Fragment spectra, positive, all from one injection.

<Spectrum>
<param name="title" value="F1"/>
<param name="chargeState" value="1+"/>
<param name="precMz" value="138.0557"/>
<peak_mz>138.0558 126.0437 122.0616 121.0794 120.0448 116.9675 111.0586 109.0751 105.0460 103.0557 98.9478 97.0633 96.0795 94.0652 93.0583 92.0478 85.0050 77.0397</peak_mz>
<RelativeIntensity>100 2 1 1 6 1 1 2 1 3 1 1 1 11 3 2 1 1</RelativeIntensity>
<ion>"C7H8NO2+ precursor" "" "" "" "C7H6NO+" "" "" "" "" "" "" "" "" "C6H8N+" "C6H7N+•" "" "" "C6H5+"</ion>
</Spectrum>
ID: Ion formula C7H8NO2+; adduct and structure open. (p = 1.00). Retention time: 58 s.

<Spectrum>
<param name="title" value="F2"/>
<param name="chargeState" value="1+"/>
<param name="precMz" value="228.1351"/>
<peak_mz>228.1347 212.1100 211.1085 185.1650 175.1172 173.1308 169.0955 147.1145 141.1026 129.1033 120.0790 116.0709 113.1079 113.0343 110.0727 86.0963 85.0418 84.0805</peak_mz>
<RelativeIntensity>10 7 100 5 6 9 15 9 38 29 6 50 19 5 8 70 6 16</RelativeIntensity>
<ion>"C10H18N3O3+ precursor" "" "C10H15N2O3+" "" "" "" "" "" "C7H13N2O+" "C6H13N2O+" "" "C5H10NO2+" "C6H13N2+" "C4H5N2O2+" "" "C5H12N+" "" "C5H10N+"</ion>
</Spectrum>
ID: Ion C10H18N3O3+, likely [M+H]+ of C10H17N3O3; structure open. Class: Carboxylic acids and derivatives. (p = 0.92). Retention time: 66 s.
Ranked candidates for C10H17N3O3 [M+H]+: CC(C)CC1NC(=O)C(CC(N)=O)NC1=O (30%); Cordycedipeptide A, CCC(C)C1NC(=O)C(CC(N)=O)NC1=O (12%); something else (58%)

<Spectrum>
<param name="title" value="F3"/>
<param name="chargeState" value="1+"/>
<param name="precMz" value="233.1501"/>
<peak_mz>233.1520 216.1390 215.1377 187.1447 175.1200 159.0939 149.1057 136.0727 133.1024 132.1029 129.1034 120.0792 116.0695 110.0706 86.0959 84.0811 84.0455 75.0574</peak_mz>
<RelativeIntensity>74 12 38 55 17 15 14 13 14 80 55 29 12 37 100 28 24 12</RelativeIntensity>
<ion>"C10H21N2O4+ precursor" "" "" "C9H19N2O2+" "" "" "" "" "" "C6H14NO2+" "C6H13N2O+" "" "" "" "C5H12N+" "C5H10N+" "C4H6NO+" ""</ion>
</Spectrum>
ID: Ion C10H21N2O4+, likely [M+H]+ of C10H20N2O4; structure open. Class: Carboxylic acids and derivatives. (p = 0.94). Retention time: 44 s.
Ranked candidates for C10H20N2O4 [M+H]+: Threonylleucine, CC(C)CC(NC(=O)C(N)C(C)O)C(=O)O (6%); Thr-Ile, CCC(C)C(NC(=O)C(N)C(C)O)C(=O)O (4%); something else (90%)

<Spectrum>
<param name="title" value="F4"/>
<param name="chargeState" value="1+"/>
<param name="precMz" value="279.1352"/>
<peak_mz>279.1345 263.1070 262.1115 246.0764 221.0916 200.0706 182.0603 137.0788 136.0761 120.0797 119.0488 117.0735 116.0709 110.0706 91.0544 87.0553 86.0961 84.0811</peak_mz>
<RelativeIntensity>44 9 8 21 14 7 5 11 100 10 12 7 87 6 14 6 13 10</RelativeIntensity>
<ion>"C14H19N2O4+ precursor" "" "" "" "" "" "" "" "C8H10NO+" "" "C8H7O+" "" "C5H10NO2+" "" "C7H7+" "" "C5H12N+" "C5H10N+"</ion>
</Spectrum>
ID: [M+H]+ of C14H18N2O4. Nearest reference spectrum tyrosyl-proline, NC(Cc1ccc(O)cc1)C(=O)N1CCCC1C(=O)O; the fit is partial, so an isomer is as likely. Retention time: 75 s.

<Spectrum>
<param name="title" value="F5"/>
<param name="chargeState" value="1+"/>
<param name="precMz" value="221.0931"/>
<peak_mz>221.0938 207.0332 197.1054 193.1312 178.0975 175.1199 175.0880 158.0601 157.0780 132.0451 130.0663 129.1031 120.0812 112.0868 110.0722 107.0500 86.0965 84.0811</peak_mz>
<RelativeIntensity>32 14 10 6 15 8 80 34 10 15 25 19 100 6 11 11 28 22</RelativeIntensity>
<ion>"C11H13N2O3+ precursor" "" "" "" "" "" "C10H11N2O+" "C10H8NO+" "" "C8H6NO+" "C9H8N+" "" "C8H10N+" "" "" "C7H7O+" "" "C5H10N+"</ion>
</Spectrum>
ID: Ion C11H13N2O3+, likely [M+H]+ of C11H12N2O3; structure open. (p = 0.86). Retention time: 50 s.

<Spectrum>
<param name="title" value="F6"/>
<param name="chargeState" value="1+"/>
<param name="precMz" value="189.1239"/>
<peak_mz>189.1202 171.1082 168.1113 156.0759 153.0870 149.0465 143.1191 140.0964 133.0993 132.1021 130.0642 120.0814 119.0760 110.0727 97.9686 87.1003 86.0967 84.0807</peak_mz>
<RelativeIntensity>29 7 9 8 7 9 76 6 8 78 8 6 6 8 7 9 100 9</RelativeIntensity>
<ion>"" "" "" "" "" "" "C7H15N2O+" "" "" "C6H14NO2+" "" "" "" "" "" "" "C5H12N+" "C5H10N+"</ion>
</Spectrum>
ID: Ion C8H17N2O3+, likely [M+H]+ of C8H16N2O3; structure open. (p = 0.96). Retention time: 51 s.
Ranked candidates for C8H16N2O3 [M+H]+: Gly-Leu, CC(C)CC(NC(=O)CN)C(=O)O (34%); Gly-Ile, CCC(C)C(NC(=O)CN)C(=O)O (10%); something else (56%)

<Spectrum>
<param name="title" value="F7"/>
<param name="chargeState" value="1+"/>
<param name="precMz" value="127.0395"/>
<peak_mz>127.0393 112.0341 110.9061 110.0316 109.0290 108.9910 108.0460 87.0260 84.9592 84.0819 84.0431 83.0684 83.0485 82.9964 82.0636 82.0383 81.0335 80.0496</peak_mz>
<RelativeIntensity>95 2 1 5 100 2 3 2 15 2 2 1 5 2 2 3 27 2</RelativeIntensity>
<ion>"C6H7O3+ precursor" "" "" "" "C6H5O2+" "" "" "" "" "" "" "" "C5H7O+" "" "" "" "C5H5O+" ""</ion>
</Spectrum>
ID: Ion formula C6H7O3+; adduct and structure open. (p = 1.00). Retention time: 42 s.

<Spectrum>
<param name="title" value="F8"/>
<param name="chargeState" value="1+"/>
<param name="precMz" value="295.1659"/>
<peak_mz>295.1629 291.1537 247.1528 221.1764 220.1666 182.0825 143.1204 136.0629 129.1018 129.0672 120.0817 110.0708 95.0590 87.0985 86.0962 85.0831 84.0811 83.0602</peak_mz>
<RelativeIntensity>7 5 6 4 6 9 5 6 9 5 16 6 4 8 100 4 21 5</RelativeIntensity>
<ion>"C15H23N2O4+ precursor" "" "" "" "" "C9H12NO3+" "" "" "C6H13N2O+" "C5H9N2O2+" "C8H10N+" "" "" "" "C5H12N+" "" "C5H10N+" "C4H7N2+"</ion>
</Spectrum>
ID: Ion C15H23N2O4+, likely [M+H]+ of C15H22N2O4; structure open. (p = 0.97). Retention time: 84 s.
Ranked candidates for C15H22N2O4 [M+H]+: H-Leu-Tyr-OH, CC(C)CC(N)C(=O)NC(Cc1ccc(O)cc1)C(=O)O (20%); Ile-Tyr, CCC(C)C(N)C(=O)NC(Cc1ccc(O)cc1)C(=O)O (5%); something else (75%)

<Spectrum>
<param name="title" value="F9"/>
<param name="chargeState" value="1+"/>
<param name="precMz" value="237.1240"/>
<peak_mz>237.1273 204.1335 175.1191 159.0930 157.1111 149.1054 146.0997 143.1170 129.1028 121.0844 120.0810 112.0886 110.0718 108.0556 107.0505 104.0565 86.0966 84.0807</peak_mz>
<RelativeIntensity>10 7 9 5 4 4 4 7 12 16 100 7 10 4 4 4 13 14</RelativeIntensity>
<ion>"" "" "" "C10H11N2+" "" "" "" "" "C6H13N2O+" "" "C8H10N+" "" "" "" "" "" "C5H12N+" "C5H10N+"</ion>
</Spectrum>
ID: Ion C12H17N2O3+, likely [M+H]+ of C12H16N2O3; structure open. (p = 0.92). Retention time: 58 s.

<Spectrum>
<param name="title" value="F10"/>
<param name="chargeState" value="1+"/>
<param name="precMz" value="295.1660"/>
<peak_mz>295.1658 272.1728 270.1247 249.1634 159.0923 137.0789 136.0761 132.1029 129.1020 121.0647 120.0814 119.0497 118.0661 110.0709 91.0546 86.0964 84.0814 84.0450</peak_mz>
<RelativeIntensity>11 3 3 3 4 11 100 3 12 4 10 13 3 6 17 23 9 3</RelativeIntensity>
<ion>"C15H23N2O4+ precursor" "" "" "" "" "" "C8H10NO+" "C6H14NO2+" "C6H13N2O+" "C8H9O+" "C8H10N+" "C8H7O+" "" "" "C7H7+" "C5H12N+" "C5H10N+" "C4H6NO+"</ion>
</Spectrum>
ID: [M+H]+ of C15H22N2O4. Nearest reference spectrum H-Tyr-Leu-OH, CC(C)CC(NC(=O)C(N)Cc1ccc(O)cc1)C(=O)O; the fit is partial, so an isomer is as likely. The isomer H-Tyr-Ile-OH (CCC(C)C(NC(=O)C(N)Cc1ccc(O)cc1)C(=O)O) fits about as well. Retention time: 141 s.

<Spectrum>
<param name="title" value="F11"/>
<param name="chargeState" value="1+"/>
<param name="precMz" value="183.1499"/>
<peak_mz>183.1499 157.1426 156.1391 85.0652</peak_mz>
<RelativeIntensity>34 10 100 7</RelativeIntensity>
<ion>"C10H19N2O+ precursor" "" "C9H18NO+" "C5H9O+"</ion>
</Spectrum>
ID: Ion C10H19N2O+, likely [M+H]+ of C10H18N2O; structure open. (p = 0.97). Retention time: 176 s.

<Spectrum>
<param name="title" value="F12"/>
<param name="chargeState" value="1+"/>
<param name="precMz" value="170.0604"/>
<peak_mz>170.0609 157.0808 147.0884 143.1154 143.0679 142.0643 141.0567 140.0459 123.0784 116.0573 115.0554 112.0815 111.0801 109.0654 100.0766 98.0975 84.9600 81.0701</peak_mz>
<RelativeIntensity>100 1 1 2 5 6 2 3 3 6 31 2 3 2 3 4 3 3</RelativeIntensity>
<ion>"C11H8NO+ precursor" "" "" "" "" "" "" "" "" "" "C9H7+" "" "" "" "" "" "" ""</ion>
</Spectrum>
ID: Ion formula C11H8NO+; adduct and structure open. (p = 0.97). Retention time: 80 s.

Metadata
MS platform: maXis
Sample metadata: run type: blank; method: maXis
Data set: UCSF E lenta cultures of 30 isolates
Accession: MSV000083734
